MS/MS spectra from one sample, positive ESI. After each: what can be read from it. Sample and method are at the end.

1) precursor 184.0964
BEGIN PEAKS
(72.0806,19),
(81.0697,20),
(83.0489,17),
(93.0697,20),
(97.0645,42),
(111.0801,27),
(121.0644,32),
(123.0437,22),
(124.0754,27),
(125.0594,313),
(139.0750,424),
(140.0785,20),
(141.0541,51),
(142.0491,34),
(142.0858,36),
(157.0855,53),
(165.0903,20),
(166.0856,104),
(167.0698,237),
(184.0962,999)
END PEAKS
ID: Likely formula C9H13NO3 ([M+H]+, ion C9H14NO3+). Eluted at 4.7 min.
Peak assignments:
72.0806 C4H10N+
81.0697 C6H9+
83.0489 C5H7O+
93.0697 C7H9+ (loss of C2H5NO3)
97.0645 C6H9O+ (loss of C3H5NO2)
111.0801 C7H11O+ (loss of C2H3NO2)
121.0644 C8H9O+ (loss of CH5NO2)
123.0437 C7H7O2+ (loss of C2H7NO)
124.0754 C7H10NO+ (loss of C2H4O2)
125.0594 C7H9O2+ (loss of C2H5NO)
139.0750 C8H11O2+ (loss of CH3NO)
141.0541 C7H9O3+ (loss of C2H5N)
142.0491 C6H8NO3+ (loss of C3H6)
142.0858 C7H12NO2+ (loss of C2H2O)
157.0855 C8H13O3+ (loss of HCN)
166.0856 C9H12NO2+ (loss of H2O)
167.0698 C9H11O3+ (loss of NH3)
184.0962 precursor
Structure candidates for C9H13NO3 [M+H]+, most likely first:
3-Aipta, CC(=O)C1=C(O)C(C(C)C)NC1=O (15%)
none of these (85%)

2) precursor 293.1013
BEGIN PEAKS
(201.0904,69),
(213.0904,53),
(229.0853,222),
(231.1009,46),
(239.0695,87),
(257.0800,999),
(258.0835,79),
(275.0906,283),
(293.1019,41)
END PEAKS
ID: Altenuene, C15H16O6, [M+H]+, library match (level 2). SMILES COc1cc(O)c2c(c1)C1=CC(O)C(O)CC1(C)OC2=O. Eluted at 4.9 min.
Peak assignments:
201.0904 C13H13O2+ (loss of C2H4O4)
213.0904 C14H13O2+ (loss of CH4O4)
229.0853 C14H13O3+ (loss of CH2O2 + H2O)
231.1009 C14H15O3+ (loss of CH2O3)
239.0695 C15H11O3+ (loss of 3 H2O)
257.0800 C15H13O4+ (loss of 2 H2O)
275.0906 C15H15O5+ (loss of H2O)
293.1019 precursor

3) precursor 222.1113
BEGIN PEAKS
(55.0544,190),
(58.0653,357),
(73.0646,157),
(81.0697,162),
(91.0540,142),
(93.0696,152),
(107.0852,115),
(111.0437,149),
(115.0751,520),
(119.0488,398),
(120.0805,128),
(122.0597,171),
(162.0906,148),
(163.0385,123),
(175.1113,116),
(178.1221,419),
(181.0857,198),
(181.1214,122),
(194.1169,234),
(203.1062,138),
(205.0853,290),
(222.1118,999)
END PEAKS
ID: The ion is C12H16NO3+. Eluted at 4.7 min.
Peak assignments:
55.0544 C4H7+
58.0653 C3H8N+
73.0646 C4H9O+
81.0697 C6H9+
91.0540 C7H7+
93.0696 C7H9+
107.0852 C8H11+
111.0437 C6H7O2+
115.0751 C6H11O2+
119.0488 C8H7O+
120.0805 C8H10N+
122.0597 C7H8NO+
162.0906 C10H12NO+ (loss of C2H4O2)
163.0385 C9H7O3+ (loss of C3H9N)
178.1221 C11H16NO+ (loss of CO2)
181.0857 C10H13O3+ (loss of C2H3N)
194.1169 C11H16NO2+ (loss of CO)
205.0853 C12H13O3+ (loss of NH3)
222.1118 precursor

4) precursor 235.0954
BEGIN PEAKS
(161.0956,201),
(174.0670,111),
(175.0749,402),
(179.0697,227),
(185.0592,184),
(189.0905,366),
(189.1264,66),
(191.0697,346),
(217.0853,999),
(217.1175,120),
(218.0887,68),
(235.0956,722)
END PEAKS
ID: Likely formula C13H14O4 ([M+H]+, ion C13H15O4+). Eluted at 4.6 min.
Peak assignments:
161.0956 C11H13O+ (loss of C2H2O3)
174.0670 C11H10O2+•
175.0749 C11H11O2+ (loss of C2H4O2)
179.0697 C10H11O3+ (loss of C3H4O)
185.0592 C12H9O2+ (loss of CH6O2)
189.0905 C12H13O2+ (loss of CH2O2)
191.0697 C11H11O3+ (loss of C2H4O)
217.0853 C13H13O3+ (loss of H2O)
235.0956 precursor

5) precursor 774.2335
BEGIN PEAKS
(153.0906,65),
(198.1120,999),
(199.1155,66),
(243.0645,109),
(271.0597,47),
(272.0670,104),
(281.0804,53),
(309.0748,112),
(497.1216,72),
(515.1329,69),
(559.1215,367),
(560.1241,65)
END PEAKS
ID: No confident match or formula. Eluted at 4.7 min.

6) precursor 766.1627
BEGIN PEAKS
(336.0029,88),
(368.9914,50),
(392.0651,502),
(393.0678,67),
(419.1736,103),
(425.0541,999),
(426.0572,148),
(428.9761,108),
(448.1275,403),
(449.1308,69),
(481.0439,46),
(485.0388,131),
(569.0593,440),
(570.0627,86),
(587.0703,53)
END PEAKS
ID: No annotation. Eluted at 4.7 min.

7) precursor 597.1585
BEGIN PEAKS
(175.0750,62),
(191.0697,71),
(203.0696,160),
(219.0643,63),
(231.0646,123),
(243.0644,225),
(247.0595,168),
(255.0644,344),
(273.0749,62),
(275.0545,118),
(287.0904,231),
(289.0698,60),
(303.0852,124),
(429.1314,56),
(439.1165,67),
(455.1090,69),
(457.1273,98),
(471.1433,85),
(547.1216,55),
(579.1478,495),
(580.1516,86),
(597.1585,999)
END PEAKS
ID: The ion is C30H29O13+. Eluted at 4.7 min.
Peak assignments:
175.0750 C11H11O2+
191.0697 C11H11O3+
203.0696 C12H11O3+
219.0643 C12H11O4+
231.0646 C13H11O4+
243.0644 C14H11O4+
247.0595 C13H11O5+
255.0644 C15H11O4+
273.0749 C15H13O5+
275.0545 C14H11O6+
287.0904 C16H15O5+
289.0698 C15H13O6+
303.0852 C16H15O6+
429.1314 C26H21O6+
439.1165 C27H19O6+
457.1273 C27H21O7+
471.1433 C28H23O7+
547.1216 C29H23O11+ (loss of CH6O2)
579.1478 C30H27O12+ (loss of H2O)
597.1585 precursor

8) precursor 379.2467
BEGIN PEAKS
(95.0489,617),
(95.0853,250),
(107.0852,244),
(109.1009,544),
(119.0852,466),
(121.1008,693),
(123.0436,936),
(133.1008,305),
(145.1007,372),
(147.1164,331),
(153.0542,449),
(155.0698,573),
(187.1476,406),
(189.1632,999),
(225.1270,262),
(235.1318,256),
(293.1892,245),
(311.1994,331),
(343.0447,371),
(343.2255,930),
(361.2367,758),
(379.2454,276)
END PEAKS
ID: The ion is C22H35O5+. Likely class: Prenol lipids. Eluted at 4.7 min.
Peak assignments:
95.0489 C6H7O+
95.0853 C7H11+
107.0852 C8H11+
109.1009 C8H13+
119.0852 C9H11+
121.1008 C9H13+
123.0436 C7H7O2+
133.1008 C10H13+
145.1007 C11H13+
147.1164 C11H15+
153.0542 C8H9O3+
155.0698 C8H11O3+
187.1476 C14H19+
189.1632 C14H21+
235.1318 C14H19O3+
293.1892 C21H25O+ (loss of CH10O4)
311.1994 C21H27O2+ (loss of CH8O3)
343.2255 C22H31O3+ (loss of 2 H2O)
361.2367 C22H33O4+ (loss of H2O)
379.2454 precursor

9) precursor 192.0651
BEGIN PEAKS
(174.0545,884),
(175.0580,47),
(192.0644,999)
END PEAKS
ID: The ion is C10H10NO3+. Eluted at 4.7 min.
Peak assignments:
174.0545 C10H8NO2+ (loss of H2O)
192.0644 precursor

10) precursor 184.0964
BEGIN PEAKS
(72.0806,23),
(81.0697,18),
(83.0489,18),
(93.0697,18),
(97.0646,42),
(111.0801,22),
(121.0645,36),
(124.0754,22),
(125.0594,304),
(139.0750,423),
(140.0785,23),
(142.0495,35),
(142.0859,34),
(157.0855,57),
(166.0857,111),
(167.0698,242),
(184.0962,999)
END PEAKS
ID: Likely formula C9H13NO3 ([M+H]+, ion C9H14NO3+). Eluted at 4.5 min.
Peak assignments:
72.0806 C4H10N+
81.0697 C6H9+
83.0489 C5H7O+
93.0697 C7H9+ (loss of C2H5NO3)
97.0646 C6H9O+ (loss of C3H5NO2)
111.0801 C7H11O+ (loss of C2H3NO2)
121.0645 C8H9O+ (loss of CH5NO2)
124.0754 C7H10NO+ (loss of C2H4O2)
125.0594 C7H9O2+ (loss of C2H5NO)
139.0750 C8H11O2+ (loss of CH3NO)
142.0495 C6H8NO3+ (loss of C3H6)
142.0859 C7H12NO2+ (loss of C2H2O)
157.0855 C8H13O3+ (loss of HCN)
166.0857 C9H12NO2+ (loss of H2O)
167.0698 C9H11O3+ (loss of NH3)
184.0962 precursor
Structure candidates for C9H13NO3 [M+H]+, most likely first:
3-Aipta, CC(=O)C1=C(O)C(C(C)C)NC1=O (15%)
none of these (85%)

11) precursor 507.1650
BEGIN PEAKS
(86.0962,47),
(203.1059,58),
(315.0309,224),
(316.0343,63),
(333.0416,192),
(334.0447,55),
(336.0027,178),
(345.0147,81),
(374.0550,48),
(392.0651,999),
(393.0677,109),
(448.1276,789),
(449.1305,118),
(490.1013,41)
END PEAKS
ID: Unassigned. Eluted at 5.0 min.

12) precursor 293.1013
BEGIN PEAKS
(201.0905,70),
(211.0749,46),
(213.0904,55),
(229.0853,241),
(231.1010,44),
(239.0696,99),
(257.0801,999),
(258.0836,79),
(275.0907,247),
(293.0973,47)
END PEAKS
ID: C15H16O6, seen as [M+H]+. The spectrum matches Altenuene, COc1cc(O)c2c(c1)C1=CC(O)C(O)CC1(C)OC2=O (MSI level 2). Eluted at 4.7 min.
Peak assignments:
201.0905 C13H13O2+ (loss of C2H4O4)
211.0749 C14H11O2+ (loss of CH6O4)
213.0904 C14H13O2+ (loss of CH4O4)
229.0853 C14H13O3+ (loss of CH2O2 + H2O)
231.1010 C14H15O3+ (loss of CH2O3)
239.0696 C15H11O3+ (loss of 3 H2O)
257.0801 C15H13O4+ (loss of 2 H2O)
275.0907 C15H15O5+ (loss of H2O)

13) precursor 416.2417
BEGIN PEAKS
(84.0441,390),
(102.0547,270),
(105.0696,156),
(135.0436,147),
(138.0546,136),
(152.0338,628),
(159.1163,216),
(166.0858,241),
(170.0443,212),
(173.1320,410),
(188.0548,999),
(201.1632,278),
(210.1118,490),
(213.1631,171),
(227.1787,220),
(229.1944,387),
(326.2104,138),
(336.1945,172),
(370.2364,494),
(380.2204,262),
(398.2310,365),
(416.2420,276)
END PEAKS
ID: Likely formula C24H33NO5 ([M+H]+, ion C24H34NO5+). Eluted at 4.9 min.
Peak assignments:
84.0441 C4H6NO+
102.0547 C4H8NO2+
105.0696 C8H9+
135.0436 C8H7O2+
138.0546 C7H8NO2+
152.0338 C7H6NO3+
159.1163 C12H15+
166.0858 C9H12NO2+
170.0443 C7H8NO4+
173.1320 C13H17+
188.0548 C7H10NO5+
201.1632 C15H21+
210.1118 C11H16NO3+
213.1631 C16H21+
227.1787 C17H23+
229.1944 C17H25+
326.2104 C21H28NO2+ (loss of C3H6O3)
336.1945 C22H26NO2+ (loss of C2H8O3)
370.2364 C23H32NO3+ (loss of CH2O2)
380.2204 C24H30NO3+ (loss of 2 H2O)
398.2310 C24H32NO4+ (loss of H2O)
416.2420 precursor

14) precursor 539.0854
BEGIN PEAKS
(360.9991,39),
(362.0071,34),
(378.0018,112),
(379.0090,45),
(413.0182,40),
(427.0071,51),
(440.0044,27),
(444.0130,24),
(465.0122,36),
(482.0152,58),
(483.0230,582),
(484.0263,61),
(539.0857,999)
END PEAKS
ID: Unassigned. Eluted at 4.9 min.

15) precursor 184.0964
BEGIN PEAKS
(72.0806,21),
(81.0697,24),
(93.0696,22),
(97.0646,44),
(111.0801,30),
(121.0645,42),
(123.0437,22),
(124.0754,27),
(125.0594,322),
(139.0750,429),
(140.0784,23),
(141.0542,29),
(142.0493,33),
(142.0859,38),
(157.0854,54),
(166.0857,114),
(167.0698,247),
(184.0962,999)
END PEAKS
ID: Likely formula C9H13NO3 ([M+H]+, ion C9H14NO3+). Eluted at 4.9 min.
Peak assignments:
72.0806 C4H10N+
81.0697 C6H9+
93.0696 C7H9+ (loss of C2H5NO3)
97.0646 C6H9O+ (loss of C3H5NO2)
111.0801 C7H11O+ (loss of C2H3NO2)
121.0645 C8H9O+ (loss of CH5NO2)
123.0437 C7H7O2+ (loss of C2H7NO)
124.0754 C7H10NO+ (loss of C2H4O2)
125.0594 C7H9O2+ (loss of C2H5NO)
139.0750 C8H11O2+ (loss of CH3NO)
141.0542 C7H9O3+ (loss of C2H5N)
142.0493 C6H8NO3+ (loss of C3H6)
142.0859 C7H12NO2+ (loss of C2H2O)
157.0854 C8H13O3+ (loss of HCN)
166.0857 C9H12NO2+ (loss of H2O)
167.0698 C9H11O3+ (loss of NH3)
184.0962 precursor
Structure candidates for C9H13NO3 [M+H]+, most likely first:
3-Aipta, CC(=O)C1=C(O)C(C(C)C)NC1=O (15%)
none of these (85%)

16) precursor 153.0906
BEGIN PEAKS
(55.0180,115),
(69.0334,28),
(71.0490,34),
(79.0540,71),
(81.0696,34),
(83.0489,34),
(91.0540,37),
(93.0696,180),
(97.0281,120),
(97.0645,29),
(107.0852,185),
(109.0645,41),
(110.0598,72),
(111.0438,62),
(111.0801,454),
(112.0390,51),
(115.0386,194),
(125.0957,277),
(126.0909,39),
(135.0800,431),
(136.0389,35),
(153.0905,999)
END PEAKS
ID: The ion is C9H13O2+. Eluted at 4.6 min.
Peak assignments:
55.0180 C3H3O+ (loss of C6H10O)
69.0334 C4H5O+ (loss of C5H8O)
71.0490 C4H7O+ (loss of C5H6O)
79.0540 C6H7+ (loss of C3H6O2)
81.0696 C6H9+ (loss of C3H4O2)
83.0489 C5H7O+ (loss of C4H6O)
91.0540 C7H7+ (loss of C2H6O2)
93.0696 C7H9+ (loss of C2H4O2)
97.0281 C5H5O2+ (loss of C4H8)
97.0645 C6H9O+ (loss of C3H4O)
107.0852 C8H11+ (loss of CH2O2)
109.0645 C7H9O+ (loss of C2H4O)
111.0438 C6H7O2+ (loss of C3H6)
111.0801 C7H11O+ (loss of C2H2O)
125.0957 C8H13O+ (loss of CO)
135.0800 C9H11O+ (loss of H2O)
153.0905 precursor

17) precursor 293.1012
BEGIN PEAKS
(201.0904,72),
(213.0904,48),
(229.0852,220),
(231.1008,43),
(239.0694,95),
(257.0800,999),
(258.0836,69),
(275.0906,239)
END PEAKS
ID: Neutral formula C15H16O6 ([M+H]+); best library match Altenuene, SMILES COc1cc(O)c2c(c1)C1=CC(O)C(O)CC1(C)OC2=O. Eluted at 4.5 min.
Peak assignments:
201.0904 C13H13O2+ (loss of C2H4O4)
213.0904 C14H13O2+ (loss of CH4O4)
229.0852 C14H13O3+ (loss of CH2O2 + H2O)
231.1008 C14H15O3+ (loss of CH2O3)
239.0694 C15H11O3+ (loss of 3 H2O)
257.0800 C15H13O4+ (loss of 2 H2O)
275.0906 C15H15O5+ (loss of H2O)

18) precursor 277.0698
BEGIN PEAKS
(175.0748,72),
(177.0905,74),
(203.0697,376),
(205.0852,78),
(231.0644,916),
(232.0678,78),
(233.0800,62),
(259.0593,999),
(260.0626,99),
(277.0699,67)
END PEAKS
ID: Likely formula C14H12O6 ([M+H]+, ion C14H13O6+). Eluted at 4.5 min.
Peak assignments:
175.0748 C11H11O2+
177.0905 C11H13O2+ (loss of C3O4)
203.0697 C12H11O3+ (loss of C2H2O3)
205.0852 C12H13O3+ (loss of C2O3)
231.0644 C13H11O4+ (loss of CH2O2)
233.0800 C13H13O4+ (loss of CO2)
259.0593 C14H11O5+ (loss of H2O)
277.0699 precursor

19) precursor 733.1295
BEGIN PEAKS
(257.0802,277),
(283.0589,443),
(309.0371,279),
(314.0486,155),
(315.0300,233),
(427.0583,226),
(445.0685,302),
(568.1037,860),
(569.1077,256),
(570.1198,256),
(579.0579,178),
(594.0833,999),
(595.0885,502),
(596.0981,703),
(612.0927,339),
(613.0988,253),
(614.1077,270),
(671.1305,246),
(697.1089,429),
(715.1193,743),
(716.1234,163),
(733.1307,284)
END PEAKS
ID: Level 4: C26H31ClF2N2O18 | [M+H]+. Eluted at 4.9 min.
Peak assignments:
257.0802 C15H13O4+
283.0589 C16H11O5+
568.1037 C21H27ClNO15+
579.0579 C22H20ClF2NO13+•
595.0885 C23H24ClF2NO13+•
613.0988 C23H26ClF2NO14+•
614.1077 C23H27ClF2NO14+
671.1305 C24H32ClN2O18+ (loss of C2F2)
697.1089 C26H28ClF2N2O16+ (loss of 2 H2O)
715.1193 C26H30ClF2N2O17+ (loss of H2O)
733.1307 precursor

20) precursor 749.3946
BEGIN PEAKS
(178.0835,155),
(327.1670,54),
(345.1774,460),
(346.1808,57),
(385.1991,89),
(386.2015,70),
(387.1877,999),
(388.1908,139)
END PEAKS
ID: No confident match or formula. Eluted at 4.8 min.

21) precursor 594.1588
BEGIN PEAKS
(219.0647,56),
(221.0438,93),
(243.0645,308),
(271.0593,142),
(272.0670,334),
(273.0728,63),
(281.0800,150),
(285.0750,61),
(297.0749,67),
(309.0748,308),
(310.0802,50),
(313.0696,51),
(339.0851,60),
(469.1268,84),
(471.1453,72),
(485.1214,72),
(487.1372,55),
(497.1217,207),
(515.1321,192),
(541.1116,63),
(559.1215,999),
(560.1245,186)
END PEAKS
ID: Likely formula C30H24O12 ([M+NH4]+, ion C30H28NO12+). Eluted at 4.7 min.
Peak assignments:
219.0647 C12H11O4+
221.0438 C11H9O5+
243.0645 C14H11O4+
271.0593 C15H11O5+
272.0670 C15H12O5+•
281.0800 C17H13O4+
285.0750 C16H13O5+
297.0749 C17H13O5+
309.0748 C18H13O5+
313.0696 C17H13O6+
339.0851 C19H15O6+
469.1268 C28H21O7+
485.1214 C28H21O8+
487.1372 C28H23O8+
497.1217 C29H21O8+ (loss of CH7NO4)
515.1321 C29H23O9+ (loss of CH5NO3)
541.1116 C30H21O10+ (loss of 2 H2O + NH3)
559.1215 C30H23O11+ (loss of H2O + NH3)
Structure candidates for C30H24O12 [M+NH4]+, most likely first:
COc1cc(O)c2c(c1)C1=C(c3c(O)c(O)cc(C)c3-c3cc(OC)cc(O)c3C(=O)O)C(=O)C(O)=CC1(C)OC2=O (20%)
COc1cc(O)c2c(c1)C1=CC(=O)C3(O)Oc4c(O)cc(C)c(-c5cc(OC)cc(O)c5C(=O)O)c4C3C1(C)OC2=O (in silico) (3%)
none of these (77%)

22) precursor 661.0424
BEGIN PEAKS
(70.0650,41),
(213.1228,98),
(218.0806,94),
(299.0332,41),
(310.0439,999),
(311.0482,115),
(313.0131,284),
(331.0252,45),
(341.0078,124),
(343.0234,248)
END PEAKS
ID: Unassigned. Eluted at 4.5 min.

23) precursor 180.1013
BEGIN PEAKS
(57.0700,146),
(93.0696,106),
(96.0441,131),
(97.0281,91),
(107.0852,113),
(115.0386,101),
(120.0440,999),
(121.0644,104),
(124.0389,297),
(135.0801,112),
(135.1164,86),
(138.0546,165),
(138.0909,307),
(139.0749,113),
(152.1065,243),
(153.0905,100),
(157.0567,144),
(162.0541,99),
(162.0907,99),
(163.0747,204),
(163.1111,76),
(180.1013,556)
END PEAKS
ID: Tentative composition C10H14NO2+. Eluted at 4.6 min.
Peak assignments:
57.0700 C4H9+
93.0696 C7H9+ (loss of C3H5NO2)
96.0441 C5H6NO+ (loss of C5H8O)
97.0281 C5H5O2+ (loss of C5H9N)
107.0852 C8H11+ (loss of C2H3NO2)
120.0440 C7H6NO+ (loss of C3H8O)
121.0644 C8H9O+ (loss of C2H5NO)
124.0389 C6H6NO2+ (loss of C4H8)
135.0801 C9H11O+ (loss of CH3NO)
138.0546 C7H8NO2+ (loss of C3H6)
138.0909 C8H12NO+ (loss of C2H2O)
139.0749 C8H11O2+ (loss of C2H3N)
152.1065 C9H14NO+ (loss of CO)
153.0905 C9H13O2+ (loss of HCN)
162.0907 C10H12NO+ (loss of H2O)
163.0747 C10H11O2+ (loss of NH3)
180.1013 precursor

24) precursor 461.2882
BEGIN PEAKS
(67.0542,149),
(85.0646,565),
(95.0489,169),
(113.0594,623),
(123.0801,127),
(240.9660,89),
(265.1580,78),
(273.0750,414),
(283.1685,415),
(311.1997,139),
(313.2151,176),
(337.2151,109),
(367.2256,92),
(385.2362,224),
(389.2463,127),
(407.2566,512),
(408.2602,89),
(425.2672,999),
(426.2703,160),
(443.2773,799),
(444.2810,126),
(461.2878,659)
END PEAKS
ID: The ion is C27H41O6+. Eluted at 4.7 min.
Peak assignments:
67.0542 C5H7+
85.0646 C5H9O+
95.0489 C6H7O+
113.0594 C6H9O2+
123.0801 C8H11O+
283.1685 C19H23O2+
311.1997 C21H27O2+
313.2151 C21H29O2+
367.2256 C24H31O3+ (loss of C3H10O3)
385.2362 C24H33O4+ (loss of C3H8O2)
389.2463 C27H33O2+ (loss of H8O4)
407.2566 C27H35O3+ (loss of 3 H2O)
425.2672 C27H37O4+ (loss of 2 H2O)
443.2773 C27H39O5+ (loss of H2O)
461.2878 precursor

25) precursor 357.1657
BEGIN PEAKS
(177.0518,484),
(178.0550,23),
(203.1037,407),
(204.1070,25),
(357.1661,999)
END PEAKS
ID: Likely formula C19H26O5 ([M+Na]+, ion C19H26NaO5+). Eluted at 4.8 min.
Peak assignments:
177.0518 C8H10NaO3+
203.1037 C11H16NaO2+
357.1661 precursor

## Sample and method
Source: Alternaria
Acquired on: Q Exactive
Time: 3 weeks
Extract: ethyl acetate
Material: fungal culture extract
Method: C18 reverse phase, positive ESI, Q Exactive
Title: Chemical and Genetic Fungal Diversity
